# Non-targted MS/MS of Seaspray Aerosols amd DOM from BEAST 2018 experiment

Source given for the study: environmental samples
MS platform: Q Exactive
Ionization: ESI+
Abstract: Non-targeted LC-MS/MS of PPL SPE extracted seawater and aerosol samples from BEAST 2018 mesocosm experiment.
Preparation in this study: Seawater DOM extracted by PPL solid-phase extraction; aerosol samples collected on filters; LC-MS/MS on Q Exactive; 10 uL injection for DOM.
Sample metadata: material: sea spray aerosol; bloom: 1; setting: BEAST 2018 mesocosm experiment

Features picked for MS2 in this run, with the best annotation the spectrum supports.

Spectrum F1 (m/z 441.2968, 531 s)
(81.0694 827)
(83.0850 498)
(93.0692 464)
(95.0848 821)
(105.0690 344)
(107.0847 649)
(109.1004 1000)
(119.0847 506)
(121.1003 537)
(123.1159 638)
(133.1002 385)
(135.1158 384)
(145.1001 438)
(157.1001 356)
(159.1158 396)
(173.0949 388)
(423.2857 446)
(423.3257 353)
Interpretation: Composition C28H41O4+; not identified further. Estimated probability 0.98.
Peak assignments: m/z 423.2857 C28H39O3+ (loss of H2O); m/z 173.0949 C12H13O+; m/z 159.1158 C12H15+; m/z 157.1001 C12H13+; m/z 145.1001 C11H13+; m/z 135.1158 C10H15+; m/z 133.1002 C10H13+; m/z 123.1159 C9H15+; m/z 121.1003 C9H13+; m/z 119.0847 C9H11+; m/z 109.1004 C8H13+; m/z 107.0847 C8H11+; m/z 105.0690 C8H9+; m/z 95.0848 C7H11+; m/z 93.0692 C7H9+; m/z 83.0850 C6H11+; m/z 81.0694 C6H9+

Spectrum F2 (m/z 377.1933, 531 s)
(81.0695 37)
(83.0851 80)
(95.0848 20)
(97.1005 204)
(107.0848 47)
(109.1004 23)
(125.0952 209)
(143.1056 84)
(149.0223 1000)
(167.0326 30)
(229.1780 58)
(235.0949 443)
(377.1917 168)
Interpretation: Composition C21H29O6+; not identified further. Estimated probability 0.93.
Peak assignments: m/z 377.1917 precursor; m/z 235.0949 C13H15O4+; m/z 229.1780 C13H25O3+; m/z 149.0223 C8H5O3+; m/z 143.1056 C8H15O2+; m/z 125.0952 C8H13O+; m/z 107.0848 C8H11+; m/z 97.1005 C7H13+; m/z 83.0851 C6H11+

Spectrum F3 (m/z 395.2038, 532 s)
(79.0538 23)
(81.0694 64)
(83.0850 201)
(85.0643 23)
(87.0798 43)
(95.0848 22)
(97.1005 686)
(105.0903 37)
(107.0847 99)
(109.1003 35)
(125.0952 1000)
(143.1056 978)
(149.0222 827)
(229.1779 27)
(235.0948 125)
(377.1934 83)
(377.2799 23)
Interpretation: Likely formula C21H30O7 ([M+H]+, ion C21H31O7+). Estimated probability 0.96.
Peak assignments: m/z 377.1934 C21H29O6+ (loss of H2O); m/z 235.0948 C13H15O4+; m/z 149.0222 C8H5O3+; m/z 143.1056 C8H15O2+; m/z 125.0952 C8H13O+; m/z 107.0847 C8H11+; m/z 97.1005 C7H13+; m/z 87.0798 C5H11O+; m/z 83.0850 C6H11+; m/z 81.0694 C6H9+

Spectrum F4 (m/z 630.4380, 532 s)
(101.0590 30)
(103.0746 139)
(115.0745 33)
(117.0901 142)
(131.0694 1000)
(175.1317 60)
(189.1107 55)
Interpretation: Likely formula C30H60O12 ([M+NH4]+, ion C30H64NO12+). Estimated probability 0.96.
Candidates for C30H60O12 [M+NH4]+, with the chance of each: 0.09 CC(O)COC(C)COC(C)COC(C)COC(C)COC(C)COC(C)COC(C)COC(C)COC(C)C(=O)O (in silico); 0.06 CC(O)COC(C)COC(C)COC(C)COC(C)COC(C)COC(C)COC(C)COC(C)COCCC(=O)O; 0.85 not listed
Peak assignments: m/z 189.1107 C9H17O4+; m/z 175.1317 C9H19O3+; m/z 131.0694 C6H11O3+; m/z 117.0901 C6H13O2+; m/z 103.0746 C5H11O2+

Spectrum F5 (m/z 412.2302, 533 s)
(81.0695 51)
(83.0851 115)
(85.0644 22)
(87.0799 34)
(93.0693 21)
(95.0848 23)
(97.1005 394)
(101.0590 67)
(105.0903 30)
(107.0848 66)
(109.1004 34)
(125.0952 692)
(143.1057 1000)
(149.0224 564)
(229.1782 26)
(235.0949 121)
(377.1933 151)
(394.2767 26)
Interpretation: Composition C21H34NO7+; not identified further. Estimated probability 0.99.
Peak assignments: m/z 377.1933 C21H29O6+ (loss of H2O + NH3); m/z 235.0949 C13H15O4+; m/z 149.0224 C8H5O3+; m/z 143.1057 C8H15O2+; m/z 125.0952 C8H13O+; m/z 107.0848 C8H11+; m/z 101.0590 C5H9O2+; m/z 97.1005 C7H13+; m/z 83.0851 C6H11+; m/z 81.0695 C6H9+

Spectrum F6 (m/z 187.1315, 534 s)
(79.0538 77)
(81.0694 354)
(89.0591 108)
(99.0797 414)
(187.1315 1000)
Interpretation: Composition C10H19O3+; not identified further. Estimated probability 0.99.
Peak assignments: m/z 187.1315 precursor; m/z 99.0797 C6H11O+ (loss of C4H8O2); m/z 89.0591 C4H9O2+ (loss of C6H10O); m/z 81.0694 C6H9+; m/z 79.0538 C6H7+

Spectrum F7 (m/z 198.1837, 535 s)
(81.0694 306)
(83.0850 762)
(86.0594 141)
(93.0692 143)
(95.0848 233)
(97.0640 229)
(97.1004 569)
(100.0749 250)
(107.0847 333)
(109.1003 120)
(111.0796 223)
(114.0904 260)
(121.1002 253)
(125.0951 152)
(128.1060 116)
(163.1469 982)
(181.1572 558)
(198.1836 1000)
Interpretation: Level 3: related to the [M+H-H2O]+ ion of 3-hydroxylauric acid, CCCCCCCCCC(O)CC(=O)O, with +HN -O (-0.9840 Da). That gives C12H24NO+. Reads as O replaced by NH (such as acid to amide).
Peak assignments: m/z 198.1836 precursor; m/z 181.1572 C12H21O+ (loss of NH3); m/z 163.1469 C12H19+ (loss of H2O + NH3); m/z 128.1060 C7H14NO+ (loss of C5H10); m/z 125.0951 C8H13O+ (loss of C4H11N); m/z 121.1002 C9H13+ (loss of C3H11NO); m/z 114.0904 C6H12NO+ (loss of C6H12); m/z 111.0796 C7H11O+ (loss of C5H13N); m/z 109.1003 C8H13+ (loss of C4H11NO); m/z 107.0847 C8H11+ (loss of C4H13NO); m/z 100.0749 C5H10NO+ (loss of C7H14); m/z 97.1004 C7H13+; m/z 97.0640 C6H9O+; m/z 95.0848 C7H11+; m/z 93.0692 C7H9+; m/z 86.0594 C4H8NO+; m/z 83.0850 C6H11+; m/z 81.0694 C6H9+

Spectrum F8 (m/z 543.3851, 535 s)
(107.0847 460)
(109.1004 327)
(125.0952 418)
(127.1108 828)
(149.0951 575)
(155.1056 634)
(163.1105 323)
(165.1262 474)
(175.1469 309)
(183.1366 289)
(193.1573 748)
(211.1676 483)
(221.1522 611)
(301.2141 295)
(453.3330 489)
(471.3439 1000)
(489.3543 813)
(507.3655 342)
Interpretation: Likely formula C30H54O8 ([M+H]+, ion C30H55O8+). Likely class: Prenol lipids. Estimated probability 0.93.
Peak assignments: m/z 507.3655 C30H51O6+ (loss of 2 H2O); m/z 489.3543 C30H49O5+ (loss of 3 H2O); m/z 471.3439 C30H47O4+ (loss of H8O4); m/z 453.3330 C30H45O3+ (loss of H10O5); m/z 221.1522 C14H21O2+; m/z 211.1676 C13H23O2+; m/z 193.1573 C13H21O+; m/z 183.1366 C11H19O2+; m/z 175.1469 C13H19+; m/z 165.1262 C11H17O+; m/z 163.1105 C11H15O+; m/z 155.1056 C9H15O2+; m/z 149.0951 C10H13O+; m/z 127.1108 C8H15O+; m/z 125.0952 C8H13O+; m/z 109.1004 C8H13+; m/z 107.0847 C8H11+

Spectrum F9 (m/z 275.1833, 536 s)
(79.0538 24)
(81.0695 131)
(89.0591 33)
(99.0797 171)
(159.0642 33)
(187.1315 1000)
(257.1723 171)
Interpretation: Likely formula C14H26O5 ([M+H]+, ion C14H27O5+). Estimated probability 0.98.
Candidates for C14H26O5 [M+H]+, with the chance of each: 0.36 CCC(CO)(COC(=O)C(C)C)COC(=O)C(C)C; 0.17 [2-(butanoyloxymethyl)-2-(hydroxymethyl)butyl] butanoate, CCCC(=O)OCC(CC)(CO)COC(=O)CCC; 0.47 not listed
Peak assignments: m/z 257.1723 C14H25O4+ (loss of H2O); m/z 187.1315 C10H19O3+ (loss of C4H8O2); m/z 99.0797 C6H11O+; m/z 81.0695 C6H9+

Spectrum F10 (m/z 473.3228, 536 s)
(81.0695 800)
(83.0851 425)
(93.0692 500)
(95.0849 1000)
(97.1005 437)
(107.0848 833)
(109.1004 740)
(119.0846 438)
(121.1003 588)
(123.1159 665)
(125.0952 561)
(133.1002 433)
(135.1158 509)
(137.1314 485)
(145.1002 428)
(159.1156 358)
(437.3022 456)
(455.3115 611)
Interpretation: Composition C29H45O5+; not identified further. Estimated probability 0.99.
Peak assignments: m/z 455.3115 C29H43O4+ (loss of H2O); m/z 437.3022 C29H41O3+ (loss of 2 H2O); m/z 159.1156 C12H15+; m/z 145.1002 C11H13+; m/z 137.1314 C10H17+; m/z 135.1158 C10H15+; m/z 133.1002 C10H13+; m/z 125.0952 C8H13O+; m/z 123.1159 C9H15+; m/z 121.1003 C9H13+; m/z 119.0846 C9H11+; m/z 109.1004 C8H13+; m/z 107.0848 C8H11+; m/z 97.1005 C7H13+; m/z 95.0849 C7H11+; m/z 93.0692 C7H9+; m/z 83.0851 C6H11+; m/z 81.0695 C6H9+

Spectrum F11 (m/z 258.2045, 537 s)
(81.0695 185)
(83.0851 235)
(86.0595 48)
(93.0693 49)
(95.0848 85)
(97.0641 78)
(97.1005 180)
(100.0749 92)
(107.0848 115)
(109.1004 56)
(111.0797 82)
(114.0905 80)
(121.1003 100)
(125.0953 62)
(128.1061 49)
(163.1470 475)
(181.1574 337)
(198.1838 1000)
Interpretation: Composition C14H28NO3+; not identified further. Estimated probability 1.00.
Peak assignments: m/z 198.1838 C12H24NO+ (loss of C2H4O2); m/z 181.1574 C12H21O+ (loss of C2H7NO2); m/z 163.1470 C12H19+ (loss of C2H9NO3); m/z 128.1061 C7H14NO+; m/z 125.0953 C8H13O+; m/z 121.1003 C9H13+; m/z 114.0905 C6H12NO+; m/z 111.0797 C7H11O+; m/z 109.1004 C8H13+; m/z 107.0848 C8H11+; m/z 100.0749 C5H10NO+; m/z 97.1005 C7H13+; m/z 97.0641 C6H9O+; m/z 95.0848 C7H11+; m/z 93.0693 C7H9+; m/z 86.0595 C4H8NO+; m/z 83.0851 C6H11+; m/z 81.0695 C6H9+

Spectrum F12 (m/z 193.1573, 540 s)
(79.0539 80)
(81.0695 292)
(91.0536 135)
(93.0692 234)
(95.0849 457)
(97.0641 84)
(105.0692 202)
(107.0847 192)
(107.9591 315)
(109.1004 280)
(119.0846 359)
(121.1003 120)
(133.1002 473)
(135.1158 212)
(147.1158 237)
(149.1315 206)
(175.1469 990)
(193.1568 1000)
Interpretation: Composition C13H21O+; not identified further. Possibly formed in the source. Estimated probability 1.00.
Peak assignments: m/z 193.1568 precursor; m/z 175.1469 C13H19+ (loss of H2O); m/z 149.1315 C11H17+ (loss of C2H4O); m/z 147.1158 C11H15+ (loss of C2H6O); m/z 135.1158 C10H15+ (loss of C3H6O); m/z 133.1002 C10H13+ (loss of C3H8O); m/z 121.1003 C9H13+ (loss of C4H8O); m/z 119.0846 C9H11+ (loss of C4H10O); m/z 109.1004 C8H13+ (loss of C5H8O); m/z 107.0847 C8H11+ (loss of C5H10O); m/z 105.0692 C8H9+ (loss of C5H12O); m/z 97.0641 C6H9O+ (loss of C7H12); m/z 95.0849 C7H11+ (loss of C6H10O); m/z 93.0692 C7H9+; m/z 91.0536 C7H7+; m/z 81.0695 C6H9+; m/z 79.0539 C6H7+

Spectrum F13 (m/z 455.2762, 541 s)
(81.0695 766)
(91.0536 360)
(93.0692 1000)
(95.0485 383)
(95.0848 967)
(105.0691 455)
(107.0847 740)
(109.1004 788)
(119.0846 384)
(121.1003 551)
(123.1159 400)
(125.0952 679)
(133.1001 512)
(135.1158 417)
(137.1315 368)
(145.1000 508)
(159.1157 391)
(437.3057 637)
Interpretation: Composition C28H39O5+; not identified further. Estimated probability 0.98.
Peak assignments: m/z 159.1157 C12H15+; m/z 145.1000 C11H13+; m/z 137.1315 C10H17+; m/z 135.1158 C10H15+; m/z 133.1001 C10H13+; m/z 125.0952 C8H13O+; m/z 123.1159 C9H15+; m/z 121.1003 C9H13+; m/z 119.0846 C9H11+; m/z 109.1004 C8H13+; m/z 107.0847 C8H11+; m/z 105.0691 C8H9+; m/z 95.0848 C7H11+; m/z 95.0485 C6H7O+; m/z 93.0692 C7H9+; m/z 91.0536 C7H7+; m/z 81.0695 C6H9+

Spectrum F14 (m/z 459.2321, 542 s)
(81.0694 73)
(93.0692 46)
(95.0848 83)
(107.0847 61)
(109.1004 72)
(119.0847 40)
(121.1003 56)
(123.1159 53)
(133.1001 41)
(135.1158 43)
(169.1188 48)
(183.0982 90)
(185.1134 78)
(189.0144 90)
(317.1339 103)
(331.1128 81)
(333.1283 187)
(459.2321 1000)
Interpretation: Likely formula C24H36O7 ([M+Na]+, ion C24H36NaO7+). Estimated probability 0.96.
Peak assignments: m/z 459.2321 precursor; m/z 333.1283 C16H22NaO6+; m/z 331.1128 C16H20NaO6+; m/z 317.1339 C16H22NaO5+; m/z 189.0144 C8H6NaO4+; m/z 185.1134 C8H18NaO3+; m/z 183.0982 C8H16NaO3+; m/z 169.1188 C8H18NaO2+; m/z 135.1158 C10H15+; m/z 133.1001 C10H13+; m/z 123.1159 C9H15+; m/z 121.1003 C9H13+; m/z 119.0847 C9H11+; m/z 109.1004 C8H13+; m/z 107.0847 C8H11+; m/z 95.0848 C7H11+; m/z 93.0692 C7H9+; m/z 81.0694 C6H9+

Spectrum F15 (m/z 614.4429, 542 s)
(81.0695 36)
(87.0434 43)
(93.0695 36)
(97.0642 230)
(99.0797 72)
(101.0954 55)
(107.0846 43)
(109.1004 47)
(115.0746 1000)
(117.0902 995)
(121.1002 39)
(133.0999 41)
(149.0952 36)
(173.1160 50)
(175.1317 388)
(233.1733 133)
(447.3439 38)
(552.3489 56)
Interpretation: Likely formula C30H60O11 ([M+NH4]+, ion C30H64NO11+). Likely class: Organooxygen compounds. Estimated probability 0.94.
Candidates for C30H60O11 [M+NH4]+, with the chance of each: 0.14 CC(O)COC(C)COC(C)COC(C)COC(C)COC(C)COC(C)COC(C)COC(C)COCC1CO1 (in silico); 0.03 CC(CO)OCC(C)OCC(C)OCC(C)OCC(C)OCC(C)OCC(C)OCC(C)OCC(C)OCC1CO1 (in silico); 0.83 not listed
Peak assignments: m/z 233.1733 C12H25O4+; m/z 175.1317 C9H19O3+; m/z 173.1160 C9H17O3+; m/z 133.0999 C10H13+; m/z 117.0902 C6H13O2+; m/z 115.0746 C6H11O2+; m/z 109.1004 C8H13+; m/z 107.0846 C8H11+; m/z 101.0954 C6H13O+; m/z 99.0797 C6H11O+; m/z 97.0642 C6H9O+; m/z 87.0434 C4H7O2+

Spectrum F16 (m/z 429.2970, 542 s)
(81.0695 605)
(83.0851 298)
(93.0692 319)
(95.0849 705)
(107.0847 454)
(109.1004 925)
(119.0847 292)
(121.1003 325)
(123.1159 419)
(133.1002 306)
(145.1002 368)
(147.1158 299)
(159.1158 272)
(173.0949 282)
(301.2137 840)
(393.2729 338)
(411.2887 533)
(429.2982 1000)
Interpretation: Composition C27H41O4+; not identified further. Estimated probability 1.00.
Peak assignments: m/z 429.2982 precursor; m/z 301.2137 C20H29O2+; m/z 173.0949 C12H13O+; m/z 159.1158 C12H15+; m/z 147.1158 C11H15+; m/z 145.1002 C11H13+; m/z 133.1002 C10H13+; m/z 123.1159 C9H15+; m/z 121.1003 C9H13+; m/z 119.0847 C9H11+; m/z 109.1004 C8H13+; m/z 107.0847 C8H11+; m/z 95.0849 C7H11+; m/z 93.0692 C7H9+; m/z 83.0851 C6H11+; m/z 81.0695 C6H9+

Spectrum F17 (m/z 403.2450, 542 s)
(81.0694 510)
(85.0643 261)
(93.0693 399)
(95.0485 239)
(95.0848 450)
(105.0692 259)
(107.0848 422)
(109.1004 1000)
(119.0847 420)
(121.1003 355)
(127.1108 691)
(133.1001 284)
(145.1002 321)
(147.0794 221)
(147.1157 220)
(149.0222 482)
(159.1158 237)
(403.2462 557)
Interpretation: Likely formula C24H34O5 ([M+H]+, ion C24H35O5+). Estimated probability 0.85.
Candidates for C24H34O5 [M+H]+, with the chance of each: 0.12 Gamabufotalin, CC12CCC(O)CC1CCC1C2C(O)CC2(C)C(c3ccc(=O)oc3)CCC12O; 0.88 not listed
Peak assignments: m/z 403.2462 precursor; m/z 159.1158 C12H15+; m/z 149.0222 C8H5O3+; m/z 147.1157 C11H15+; m/z 147.0794 C10H11O+; m/z 145.1002 C11H13+; m/z 133.1001 C10H13+; m/z 127.1108 C8H15O+; m/z 121.1003 C9H13+; m/z 119.0847 C9H11+; m/z 109.1004 C8H13+; m/z 107.0848 C8H11+; m/z 105.0692 C8H9+; m/z 95.0848 C7H11+; m/z 95.0485 C6H7O+; m/z 93.0693 C7H9+; m/z 85.0643 C5H9O+; m/z 81.0694 C6H9+

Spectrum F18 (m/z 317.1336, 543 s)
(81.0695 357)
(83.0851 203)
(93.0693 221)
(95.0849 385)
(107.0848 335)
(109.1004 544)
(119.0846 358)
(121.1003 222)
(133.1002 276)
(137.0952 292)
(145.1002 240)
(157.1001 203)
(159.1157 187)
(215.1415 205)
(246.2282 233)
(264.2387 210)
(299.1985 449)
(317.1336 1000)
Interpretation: Likely formula C16H22O5 ([M+Na]+, ion C16H22NaO5+). Estimated probability 0.92.
Peak assignments: m/z 317.1336 precursor; m/z 215.1415 C15H19O+; m/z 159.1157 C12H15+; m/z 157.1001 C12H13+; m/z 145.1002 C11H13+; m/z 137.0952 C9H13O+; m/z 133.1002 C10H13+; m/z 121.1003 C9H13+; m/z 119.0846 C9H11+; m/z 109.1004 C8H13+; m/z 107.0848 C8H11+; m/z 95.0849 C7H11+; m/z 93.0693 C7H9+; m/z 83.0851 C6H11+; m/z 81.0695 C6H9+

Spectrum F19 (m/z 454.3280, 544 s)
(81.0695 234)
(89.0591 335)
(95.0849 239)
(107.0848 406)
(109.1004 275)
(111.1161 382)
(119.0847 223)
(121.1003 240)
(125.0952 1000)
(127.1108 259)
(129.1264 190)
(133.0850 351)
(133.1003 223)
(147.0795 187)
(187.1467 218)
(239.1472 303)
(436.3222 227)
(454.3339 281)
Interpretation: Composition C29H44NO3+; not identified further. Estimated probability 0.99.
Peak assignments: m/z 187.1467 C14H19+; m/z 147.0795 C10H11O+; m/z 133.1003 C10H13+; m/z 129.1264 C8H17O+; m/z 127.1108 C8H15O+; m/z 125.0952 C8H13O+; m/z 121.1003 C9H13+; m/z 119.0847 C9H11+; m/z 111.1161 C8H15+; m/z 109.1004 C8H13+; m/z 107.0848 C8H11+; m/z 95.0849 C7H11+; m/z 81.0695 C6H9+

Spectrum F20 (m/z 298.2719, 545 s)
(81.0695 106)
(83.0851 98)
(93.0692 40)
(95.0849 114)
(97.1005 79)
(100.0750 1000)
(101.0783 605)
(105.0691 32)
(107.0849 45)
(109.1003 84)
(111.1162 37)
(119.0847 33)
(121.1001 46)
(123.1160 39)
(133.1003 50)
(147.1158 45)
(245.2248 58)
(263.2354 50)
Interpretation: Composition C18H36NO2+; not identified further. Estimated probability 0.99.
Peak assignments: m/z 263.2354 C18H31O+ (loss of H2O + NH3); m/z 245.2248 C18H29+ (loss of 2 H2O + NH3); m/z 147.1158 C11H15+; m/z 133.1003 C10H13+; m/z 121.1001 C9H13+; m/z 109.1003 C8H13+; m/z 107.0849 C8H11+; m/z 97.1005 C7H13+; m/z 95.0849 C7H11+; m/z 93.0692 C7H9+; m/z 83.0851 C6H11+; m/z 81.0695 C6H9+

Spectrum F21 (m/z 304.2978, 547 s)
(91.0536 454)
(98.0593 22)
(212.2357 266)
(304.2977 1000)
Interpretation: Composition C21H38N+; not identified further. Likely class: Benzene and substituted derivatives. Estimated probability 1.00.
Peak assignments: m/z 304.2977 precursor; m/z 212.2357 C14H30N+ (loss of C7H8); m/z 91.0536 C7H7+

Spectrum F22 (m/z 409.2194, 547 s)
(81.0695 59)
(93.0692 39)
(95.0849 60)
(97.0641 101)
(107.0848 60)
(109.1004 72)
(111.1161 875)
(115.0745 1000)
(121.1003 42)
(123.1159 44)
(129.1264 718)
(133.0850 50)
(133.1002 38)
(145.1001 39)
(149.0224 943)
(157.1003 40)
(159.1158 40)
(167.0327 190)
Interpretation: Likely formula C22H32O7 ([M+H]+, ion C22H33O7+). Estimated probability 0.96.
Peak assignments: m/z 167.0327 C8H7O4+; m/z 149.0224 C8H5O3+; m/z 133.0850 C6H13O3+; m/z 129.1264 C8H17O+; m/z 123.1159 C9H15+; m/z 121.1003 C9H13+; m/z 115.0745 C6H11O2+; m/z 111.1161 C8H15+; m/z 109.1004 C8H13+; m/z 107.0848 C8H11+; m/z 97.0641 C6H9O+; m/z 95.0849 C7H11+; m/z 81.0695 C6H9+

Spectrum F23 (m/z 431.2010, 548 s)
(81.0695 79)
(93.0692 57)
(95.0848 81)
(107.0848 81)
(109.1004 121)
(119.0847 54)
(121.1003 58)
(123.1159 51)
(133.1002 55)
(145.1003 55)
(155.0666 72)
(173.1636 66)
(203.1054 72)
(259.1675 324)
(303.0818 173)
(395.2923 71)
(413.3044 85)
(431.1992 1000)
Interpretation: Likely formula C22H32O7 ([M+Na]+, ion C22H32NaO7+). Estimated probability 0.99.
Peak assignments: m/z 431.1992 precursor; m/z 303.0818 C14H16NaO6+; m/z 259.1675 C17H23O2+; m/z 203.1054 C13H15O2+; m/z 155.0666 C6H12NaO3+; m/z 145.1003 C11H13+; m/z 133.1002 C10H13+; m/z 123.1159 C9H15+; m/z 121.1003 C9H13+; m/z 119.0847 C9H11+; m/z 109.1004 C8H13+; m/z 107.0848 C8H11+; m/z 95.0848 C7H11+; m/z 93.0692 C7H9+; m/z 81.0695 C6H9+

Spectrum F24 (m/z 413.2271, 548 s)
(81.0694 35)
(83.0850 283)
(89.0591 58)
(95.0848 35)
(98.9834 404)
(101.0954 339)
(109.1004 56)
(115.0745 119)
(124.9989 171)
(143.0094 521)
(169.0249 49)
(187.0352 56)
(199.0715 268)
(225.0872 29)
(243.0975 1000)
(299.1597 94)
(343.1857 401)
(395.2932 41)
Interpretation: Likely formula C18H37O8P ([M+H]+, ion C18H38O8P+). Likely class: Organic phosphoric acids and derivatives. Estimated probability 0.93.
Peak assignments: m/z 343.1857 C14H32O7P+ (loss of C4H6O); m/z 299.1597 C12H28O6P+; m/z 243.0975 C8H20O6P+; m/z 199.0715 C6H16O5P+; m/z 187.0352 C4H12O6P+; m/z 169.0249 C4H10O5P+; m/z 143.0094 C2H8O5P+; m/z 124.9989 C2H6O4P+; m/z 115.0745 C6H11O2+; m/z 109.1004 C8H13+; m/z 101.0954 C6H13O+; m/z 98.9834 H4O4P+; m/z 89.0591 C4H9O2+; m/z 83.0850 C6H11+

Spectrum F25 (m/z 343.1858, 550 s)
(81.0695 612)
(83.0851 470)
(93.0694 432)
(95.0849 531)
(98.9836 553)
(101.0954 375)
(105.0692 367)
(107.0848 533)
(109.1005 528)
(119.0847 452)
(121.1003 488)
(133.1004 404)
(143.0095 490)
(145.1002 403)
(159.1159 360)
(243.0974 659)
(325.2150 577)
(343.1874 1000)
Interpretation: Composition C19H28NaO4+; not identified further. Another ion of the same compound would help confirm this. Estimated probability 0.95.
Peak assignments: m/z 343.1874 precursor; m/z 243.0974 C13H16NaO3+; m/z 159.1159 C12H15+; m/z 145.1002 C11H13+; m/z 143.0095 C7H4NaO2+; m/z 133.1004 C10H13+; m/z 121.1003 C9H13+; m/z 119.0847 C9H11+; m/z 109.1005 C8H13+; m/z 107.0848 C8H11+; m/z 105.0692 C8H9+; m/z 101.0954 C6H13O+; m/z 95.0849 C7H11+; m/z 93.0694 C7H9+; m/z 83.0851 C6H11+; m/z 81.0695 C6H9+

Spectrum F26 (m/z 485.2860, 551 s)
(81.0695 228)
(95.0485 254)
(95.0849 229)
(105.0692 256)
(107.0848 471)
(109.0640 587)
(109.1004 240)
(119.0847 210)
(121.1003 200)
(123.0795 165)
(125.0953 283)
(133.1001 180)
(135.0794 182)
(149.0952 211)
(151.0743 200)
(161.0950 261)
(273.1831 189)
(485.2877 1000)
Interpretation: Composition C29H41O6+; not identified further. Estimated probability 0.96.
Peak assignments: m/z 485.2877 precursor; m/z 273.1831 C18H25O2+; m/z 161.0950 C11H13O+; m/z 151.0743 C9H11O2+; m/z 149.0952 C10H13O+; m/z 135.0794 C9H11O+; m/z 133.1001 C10H13+; m/z 125.0953 C8H13O+; m/z 123.0795 C8H11O+; m/z 121.1003 C9H13+; m/z 119.0847 C9H11+; m/z 109.1004 C8H13+; m/z 109.0640 C7H9O+; m/z 107.0848 C8H11+; m/z 105.0692 C8H9+; m/z 95.0849 C7H11+; m/z 95.0485 C6H7O+; m/z 81.0695 C6H9+

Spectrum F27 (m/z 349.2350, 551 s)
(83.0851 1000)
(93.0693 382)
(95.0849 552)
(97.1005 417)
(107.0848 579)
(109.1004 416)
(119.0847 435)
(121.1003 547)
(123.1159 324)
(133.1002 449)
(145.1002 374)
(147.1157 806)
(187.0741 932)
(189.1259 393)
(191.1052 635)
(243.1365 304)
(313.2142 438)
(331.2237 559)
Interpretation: Composition C21H33O4+; not identified further. Estimated probability 1.00.
Peak assignments: m/z 331.2237 C21H31O3+ (loss of H2O); m/z 313.2142 C21H29O2+ (loss of 2 H2O); m/z 191.1052 C12H15O2+; m/z 189.1259 C13H17O+; m/z 187.0741 C12H11O2+; m/z 147.1157 C11H15+; m/z 145.1002 C11H13+; m/z 133.1002 C10H13+; m/z 123.1159 C9H15+; m/z 121.1003 C9H13+; m/z 119.0847 C9H11+; m/z 109.1004 C8H13+; m/z 107.0848 C8H11+; m/z 97.1005 C7H13+; m/z 95.0849 C7H11+; m/z 93.0693 C7H9+; m/z 83.0851 C6H11+

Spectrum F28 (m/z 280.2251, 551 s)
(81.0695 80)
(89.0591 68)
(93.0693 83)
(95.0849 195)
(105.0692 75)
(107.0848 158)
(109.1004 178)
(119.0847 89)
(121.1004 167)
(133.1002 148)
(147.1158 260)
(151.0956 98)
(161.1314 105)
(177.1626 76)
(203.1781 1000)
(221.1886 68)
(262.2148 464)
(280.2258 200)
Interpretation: Composition C17H30NO2+; not identified further. Estimated probability 1.00.
Peak assignments: m/z 280.2258 precursor; m/z 262.2148 C17H28NO+ (loss of H2O); m/z 221.1886 C15H25O+ (loss of C2H5NO); m/z 203.1781 C15H23+ (loss of C2H7NO2); m/z 177.1626 C13H21+; m/z 161.1314 C12H17+; m/z 147.1158 C11H15+; m/z 133.1002 C10H13+; m/z 121.1004 C9H13+; m/z 119.0847 C9H11+; m/z 109.1004 C8H13+; m/z 107.0848 C8H11+; m/z 105.0692 C8H9+; m/z 95.0849 C7H11+; m/z 93.0693 C7H9+; m/z 81.0695 C6H9+

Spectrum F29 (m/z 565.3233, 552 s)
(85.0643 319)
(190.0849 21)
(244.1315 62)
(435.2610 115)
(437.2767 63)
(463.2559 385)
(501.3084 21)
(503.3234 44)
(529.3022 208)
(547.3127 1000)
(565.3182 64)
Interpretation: Composition C33H45N2O6+; not identified further. Estimated probability 0.95.
Peak assignments: m/z 565.3182 precursor; m/z 547.3127 C33H43N2O5+ (loss of H2O); m/z 529.3022 C33H41N2O4+ (loss of 2 H2O); m/z 503.3234 C32H43N2O3+ (loss of CH2O3); m/z 463.2559 C28H35N2O4+; m/z 437.2767 C27H37N2O3+; m/z 435.2610 C27H35N2O3+; m/z 244.1315 C15H18NO2+; m/z 85.0643 C5H9O+
